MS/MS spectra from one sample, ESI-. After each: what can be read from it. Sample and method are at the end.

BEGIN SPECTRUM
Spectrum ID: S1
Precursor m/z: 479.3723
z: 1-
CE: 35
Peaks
127.076 63 "C7H11O2-"
136.052 75
137.060 526 "C8H9O2-"
151.076 81 "C9H11O2-"
155.071 66 "C8H11O3-"
165.091 74 "C10H13O2-"
193.086 124 "C11H13O3-"
281.283 89 "C19H37O-"
323.294 60 "C21H39O2-"
337.183 59
341.305 483 "C21H41O3-"
351.199 64
419.351 1000 "C27H47O3-"
433.294 194
END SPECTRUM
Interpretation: Tentative composition C29H51O5-. tR 3.5 min.

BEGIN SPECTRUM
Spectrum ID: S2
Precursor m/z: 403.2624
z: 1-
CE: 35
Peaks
107.049 13 "C7H7O-"
163.112 9 "C11H15O-"
176.119 7
177.127 36 "C12H17O-"
213.127 7 "C15H17O-"
225.127 8 "C16H17O-"
227.143 21 "C16H19O-"
295.205 8 "C21H27O-"
316.981 9
347.057 5
382.974 13
403.262 1000 "C28H35O2- (precursor)"
END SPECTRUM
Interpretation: Ion C28H35O2-, likely [M-H]- of C28H36O2; structure open. Likely class: Benzene and substituted derivatives. tR 3.5 min.

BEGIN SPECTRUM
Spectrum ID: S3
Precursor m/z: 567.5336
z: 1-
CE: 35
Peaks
79.080 33
110.043 43
124.024 38
171.014 47
192.903 34
204.176 39
223.880 34
255.232 54 "C16H31O2-"
283.263 1000 "C18H35O2-"
311.221 99
333.414 45
413.436 39
END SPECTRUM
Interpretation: Composition C36H71O4-; not identified further. tR 3.5 min.

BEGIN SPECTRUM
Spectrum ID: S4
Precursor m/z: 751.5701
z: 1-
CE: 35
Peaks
125.096 407 "C8H13O-"
187.096 196 "C9H15O4-"
227.200 114 "C14H27O2-"
243.122 67 "C12H19O5-"
255.231 113 "C16H31O2-"
261.132 58 "C12H21O6-"
269.211 84 "C16H29O3-"
274.176 31
297.242 142 "C18H33O3-"
471.331 97 "C26H47O7-"
499.362 128 "C28H51O7-"
513.341 50 "C28H49O8-"
541.372 88 "C30H53O8-"
751.570 1000 "C44H79O9- (precursor)"
END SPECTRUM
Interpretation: Ion C44H79O9-, likely [M-H]- of C44H80O9; structure open. tR 4.1 min.

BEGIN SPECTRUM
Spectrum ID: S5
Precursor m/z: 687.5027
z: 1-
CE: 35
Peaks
108.906 14
171.101 15
211.132 16
255.231 1000 "C16H31O2-"
283.263 161 "C18H35O2-"
311.221 85 "C18H31O4-"
329.232 193 "C18H33O5-"
341.119 17
457.009 14
509.326 23
524.435 13
567.460 61 "C34H63O6-"
641.425 23
641.494 22
END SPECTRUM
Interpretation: Composition C38H71O10-; not identified further. tR 3.4 min.

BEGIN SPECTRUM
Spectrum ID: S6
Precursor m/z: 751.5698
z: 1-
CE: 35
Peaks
125.096 357 "C8H13O-"
187.096 146 "C9H15O4-"
227.200 70 "C14H27O2-"
243.122 58 "C12H19O5-"
255.231 166 "C16H31O2-"
261.133 81 "C12H21O6-"
269.211 152 "C16H29O3-"
297.242 75 "C18H33O3-"
446.913 30
471.330 82 "C26H47O7-"
499.362 145 "C28H51O7-"
513.340 98 "C28H49O8-"
541.373 62 "C30H53O8-"
751.570 1000 "C44H79O9- (precursor)"
END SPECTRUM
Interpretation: Ion C44H79O9-, likely [M-H]- of C44H80O9; structure open. tR 4.0 min.

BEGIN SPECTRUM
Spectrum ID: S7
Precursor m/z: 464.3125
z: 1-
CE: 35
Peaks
78.958 109 "O3P-"
121.949 32
140.011 86 "C2H7NO4P-"
196.037 147 "C5H11NO5P-"
234.772 31
248.756 30
267.268 111 "C18H35O-"
464.313 1000 "C23H47NO6P- (precursor)"
END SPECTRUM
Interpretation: Composition C23H47NO6P-; not identified further. Likely class: Glycerophospholipids. tR 3.2 min.

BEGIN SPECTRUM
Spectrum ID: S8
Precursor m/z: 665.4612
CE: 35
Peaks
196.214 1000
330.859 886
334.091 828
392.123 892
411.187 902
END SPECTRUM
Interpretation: Unassigned. tR 3.8 min.

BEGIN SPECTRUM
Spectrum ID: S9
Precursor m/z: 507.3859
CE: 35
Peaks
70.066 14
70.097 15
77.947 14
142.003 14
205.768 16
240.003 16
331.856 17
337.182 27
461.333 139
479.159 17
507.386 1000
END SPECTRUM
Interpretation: Unknown. tR 4.3 min.

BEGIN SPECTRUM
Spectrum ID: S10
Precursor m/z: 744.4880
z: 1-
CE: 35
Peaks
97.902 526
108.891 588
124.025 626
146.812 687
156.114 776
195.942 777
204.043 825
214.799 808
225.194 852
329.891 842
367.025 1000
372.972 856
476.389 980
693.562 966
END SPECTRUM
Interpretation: No annotation. tR 3.5 min.

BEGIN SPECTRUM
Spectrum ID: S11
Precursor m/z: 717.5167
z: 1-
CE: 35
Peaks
137.006 51
165.195 65
168.044 174
187.985 53
212.163 56 "C12H22NO2-"
318.936 61
456.976 56
505.077 52
594.613 69
657.501 1000
679.149 54
END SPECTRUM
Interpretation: [M+HCOO]- of SM 32:2;O2, C37H73N2O6P (rule-based lipid annotation). Only the total of carbons and double bonds is known. tR 4.3 min.

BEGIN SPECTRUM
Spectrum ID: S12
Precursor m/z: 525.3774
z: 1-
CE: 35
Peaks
127.076 36
136.052 39
137.060 322 "C8H9O2-"
151.076 143 "C9H11O2-"
155.071 80 "C8H11O3-"
165.091 45 "C10H13O2-"
193.086 96 "C11H13O3-"
281.284 36
323.294 40 "C21H39O2-"
341.305 475 "C21H41O3-"
419.318 30
419.351 1000 "C27H47O3-"
461.363 27
479.372 122 "C29H51O5-"
END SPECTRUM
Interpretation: Composition C30H53O7-; not identified further. tR 3.3 min.

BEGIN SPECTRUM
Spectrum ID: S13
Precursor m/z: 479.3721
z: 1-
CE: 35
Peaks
100.036 51
137.060 410 "C8H9O2-"
151.076 329 "C9H11O2-"
181.179 54
193.086 85 "C11H13O3-"
230.104 62
238.161 68
340.820 52
341.305 364 "C21H41O3-"
407.446 64
419.351 1000 "C27H47O3-"
433.294 201
433.366 73 "C28H49O3-"
461.361 101 "C29H49O4-"
END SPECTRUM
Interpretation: Tentative composition C29H51O5-. tR 3.3 min.

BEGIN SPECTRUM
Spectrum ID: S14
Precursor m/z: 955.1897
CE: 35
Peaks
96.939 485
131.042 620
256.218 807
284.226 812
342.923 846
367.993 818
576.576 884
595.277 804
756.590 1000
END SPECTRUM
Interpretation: Unassigned. tR 3.8 min.

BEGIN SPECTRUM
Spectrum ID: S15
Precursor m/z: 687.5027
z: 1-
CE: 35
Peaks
255.231 1000 "C16H31O2-"
257.838 64
311.221 66 "C18H31O4-"
329.231 271 "C18H33O5-"
341.052 60
374.235 66
396.016 66
408.220 63
660.361 69
END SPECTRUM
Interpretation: Composition C38H71O10-; not identified further. tR 3.3 min.

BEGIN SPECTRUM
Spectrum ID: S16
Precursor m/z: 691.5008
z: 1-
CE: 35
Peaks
90.038 45
150.923 47
159.909 42
168.042 220 "C4H11NO4P-"
206.239 49
276.744 45
627.518 243
631.479 1000 "C34H68N2O6P-"
645.528 352
END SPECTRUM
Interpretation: [M+HCOO]- of SM 30:1;O2, C35H71N2O6P (rule-based lipid annotation). tR 4.2 min.

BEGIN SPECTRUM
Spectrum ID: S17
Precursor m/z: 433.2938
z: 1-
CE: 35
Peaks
72.008 9
92.026 27
92.104 11
123.868 10
163.003 63
217.159 11 "C15H21O-"
217.832 8
250.084 9
261.148 81 "C16H21O3-"
263.163 28 "C16H23O3-"
302.072 8
307.153 14 "C17H23O5-"
433.294 1000 "C26H41O5- (precursor)"
END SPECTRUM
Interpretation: Ion C26H41O5-, likely [M-H]- of C26H42O5; structure open. tR 3.6 min.
Possible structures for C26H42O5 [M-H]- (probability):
  bis(7-methyloctyl) 4-hydroxybenzene-1,2-dicarboxylate, CC(C)CCCCCCOC(=O)c1ccc(O)cc1C(=O)OCCCCCCC(C)C (18%)
  CCCCCCCCCOC(=O)c1ccc(O)cc1C(=O)OCCCCCCCCC (in silico) (3%)
  not listed (79%)

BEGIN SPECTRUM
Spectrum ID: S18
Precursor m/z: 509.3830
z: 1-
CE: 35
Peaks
149.085 145
168.016 136
177.091 222 "C11H13O2-"
312.297 212
334.910 154
421.367 1000 "C27H49O3-"
445.367 273 "C29H49O3-"
463.377 413 "C29H51O4-"
483.768 151
END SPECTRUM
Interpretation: Composition C30H53O6-; not identified further. tR 3.4 min.

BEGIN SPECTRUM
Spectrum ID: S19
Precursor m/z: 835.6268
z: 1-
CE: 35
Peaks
163.112 62 "C11H15O-"
181.122 106 "C11H17O2-"
207.101 57 "C12H15O3-"
225.112 115 "C12H17O4-"
243.123 67 "C12H19O5-"
255.231 137 "C16H31O2-"
281.246 54 "C18H33O2-"
297.242 137 "C18H33O3-"
507.534 47
516.611 54
555.386 68 "C31H55O8-"
593.120 49
699.562 55 "C48H75O3-"
835.626 1000 "C49H87O10- (precursor)"
END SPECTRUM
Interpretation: Composition C49H87O10-; not identified further. tR 3.9 min.

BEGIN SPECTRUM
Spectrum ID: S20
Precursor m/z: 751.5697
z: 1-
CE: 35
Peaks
97.065 60 "C6H9O-"
125.096 331 "C8H13O-"
186.140 32
187.096 144 "C9H15O4-"
243.123 58 "C12H19O5-"
252.787 34
255.232 328 "C16H31O2-"
261.133 79 "C12H21O6-"
269.211 218 "C16H29O3-"
297.242 52 "C18H33O3-"
471.332 50 "C26H47O7-"
499.361 213 "C28H51O7-"
513.341 127 "C28H49O8-"
751.570 1000 "C44H79O9- (precursor)"
END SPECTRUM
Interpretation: Ion C44H79O9-, likely [M-H]- of C44H80O9; structure open. tR 4.3 min.

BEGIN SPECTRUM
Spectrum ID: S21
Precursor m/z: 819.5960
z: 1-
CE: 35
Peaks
125.096 184 "C8H13O-"
167.107 41 "C10H15O2-"
185.118 48 "C10H17O3-"
187.096 109 "C9H15O4-"
243.122 40 "C12H19O5-"
255.231 91 "C16H31O2-"
281.247 179 "C18H33O2-"
283.068 39 "C9H15O10-"
293.211 51 "C18H29O3-"
302.175 35
403.658 47
525.377 80 "C30H53O7-"
801.583 153 "C48H81O9-"
819.595 1000 "C48H83O10- (precursor)"
END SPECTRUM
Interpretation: Composition C48H83O10-; not identified further. Likely class: Glycerolipids. tR 3.3 min.

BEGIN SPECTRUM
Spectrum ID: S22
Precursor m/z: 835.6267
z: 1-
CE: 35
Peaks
94.115 17
155.107 136 "C9H15O2-"
199.096 39 "C10H15O4-"
217.107 67 "C10H17O5-"
255.231 50 "C16H31O2-"
281.247 124 "C18H33O2-"
297.242 98 "C18H33O3-"
459.844 38
555.385 70 "C31H55O8-"
571.382 72 "C31H55O9-"
619.589 42
737.131 37
835.626 1000 "C49H87O10- (precursor)"
END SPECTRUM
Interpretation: Composition C49H87O10-; not identified further. tR 3.8 min.

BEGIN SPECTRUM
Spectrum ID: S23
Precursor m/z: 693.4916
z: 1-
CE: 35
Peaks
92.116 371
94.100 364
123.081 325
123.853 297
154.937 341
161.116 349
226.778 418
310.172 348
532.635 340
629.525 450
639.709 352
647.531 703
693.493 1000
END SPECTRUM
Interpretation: Not annotated. tR 3.2 min.

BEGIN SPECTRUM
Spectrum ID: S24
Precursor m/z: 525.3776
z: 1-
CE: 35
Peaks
127.076 68 "C7H11O2-"
136.052 29
137.060 421 "C8H9O2-"
151.075 53 "C9H11O2-"
155.070 123 "C8H11O3-"
165.091 54 "C10H13O2-"
193.086 111 "C11H13O3-"
281.284 48 "C19H37O-"
323.294 42 "C21H39O2-"
341.304 561 "C21H41O3-"
419.351 1000 "C27H47O3-"
461.362 39
479.372 112 "C29H51O5-"
525.375 48 "C30H53O7- (precursor)"
END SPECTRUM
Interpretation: Composition C30H53O7-; not identified further. tR 3.5 min.

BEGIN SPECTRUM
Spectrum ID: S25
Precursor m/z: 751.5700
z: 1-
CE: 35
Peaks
112.985 32
117.911 37
125.096 440 "C8H13O-"
167.201 41
187.096 109 "C9H15O4-"
255.231 254 "C16H31O2-"
260.242 50
261.133 93 "C12H21O6-"
269.211 266 "C16H29O3-"
370.765 47
499.361 171 "C28H51O7-"
513.341 110 "C28H49O8-"
540.675 61
751.569 1000 "C44H79O9- (precursor)"
END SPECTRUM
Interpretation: Ion C44H79O9-, likely [M-H]- of C44H80O9; structure open. tR 4.0 min.

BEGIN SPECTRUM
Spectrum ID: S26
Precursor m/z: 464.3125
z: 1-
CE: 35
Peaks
78.958 154 "O3P-"
123.146 9
140.011 103 "C2H7NO4P-"
166.907 9
196.037 172 "C5H11NO5P-"
265.254 10 "C18H33O-"
267.268 142 "C18H35O-"
403.260 35 "C21H40O5P-"
464.312 1000 "C23H47NO6P- (precursor)"
END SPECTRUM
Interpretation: Composition C23H47NO6P-; not identified further. tR 3.1 min.

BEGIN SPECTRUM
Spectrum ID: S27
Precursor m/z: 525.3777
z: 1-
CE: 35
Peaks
123.045 22
127.076 54 "C7H11O2-"
136.052 32
137.060 475 "C8H9O2-"
151.076 74 "C9H11O2-"
155.071 87 "C8H11O3-"
165.091 51 "C10H13O2-"
193.086 111 "C11H13O3-"
281.284 58 "C19H37O-"
323.294 64 "C21H39O2-"
341.304 551 "C21H41O3-"
419.351 1000 "C27H47O3-"
461.362 52 "C29H49O4-"
479.372 102 "C29H51O5-"
END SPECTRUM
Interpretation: Composition C30H53O7-; not identified further. tR 3.4 min.

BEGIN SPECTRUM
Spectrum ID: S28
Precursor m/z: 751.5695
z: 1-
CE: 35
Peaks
97.065 38 "C6H9O-"
125.096 408 "C8H13O-"
187.096 131 "C9H15O4-"
227.201 60 "C14H27O2-"
243.122 73 "C12H19O5-"
255.231 237 "C16H31O2-"
261.133 64 "C12H21O6-"
269.211 168 "C16H29O3-"
297.241 46 "C18H33O3-"
298.944 28
471.329 50 "C26H47O7-"
499.362 184 "C28H51O7-"
513.342 133 "C28H49O8-"
751.570 1000 "C44H79O9- (precursor)"
END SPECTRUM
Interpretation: Ion C44H79O9-, likely [M-H]- of C44H80O9; structure open. tR 4.2 min.

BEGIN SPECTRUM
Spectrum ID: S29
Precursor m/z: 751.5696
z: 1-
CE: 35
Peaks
97.065 38 "C6H9O-"
125.096 469 "C8H13O-"
187.096 194 "C9H15O4-"
227.200 111 "C14H27O2-"
243.122 66 "C12H19O5-"
255.231 232 "C16H31O2-"
261.132 114 "C12H21O6-"
269.210 153 "C16H29O3-"
297.241 110 "C18H33O3-"
471.330 108 "C26H47O7-"
499.361 156 "C28H51O7-"
513.339 100 "C28H49O8-"
541.373 74 "C30H53O8-"
751.569 1000 "C44H79O9- (precursor)"
END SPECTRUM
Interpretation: Ion C44H79O9-, likely [M-H]- of C44H80O9; structure open. tR 4.1 min.

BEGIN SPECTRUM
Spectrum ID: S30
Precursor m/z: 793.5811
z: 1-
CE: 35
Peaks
125.096 1000 "C8H13O-"
132.174 144
147.813 169
187.097 559 "C9H15O4-"
217.775 156
226.736 171
255.232 860 "C16H31O2-"
293.211 516 "C18H29O3-"
315.827 167
499.362 587 "C28H51O7-"
537.341 421 "C30H49O8-"
621.443 191
681.855 187
775.570 245 "C46H79O9-"
END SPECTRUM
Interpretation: Composition C46H81O10-; not identified further. Likely class: Glycerolipids. tR 4.3 min.

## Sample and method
Species: Homo sapiens
Mass spectrometer: Obitrap ID-X Tribrid
Clinical group: deceased body donor
Material: tibial bone
Decomposition stage: Fresh
Time: 2-10 days (fresh, pre-placement)
Method: HILIC, negative ESI, metabolomics
Project: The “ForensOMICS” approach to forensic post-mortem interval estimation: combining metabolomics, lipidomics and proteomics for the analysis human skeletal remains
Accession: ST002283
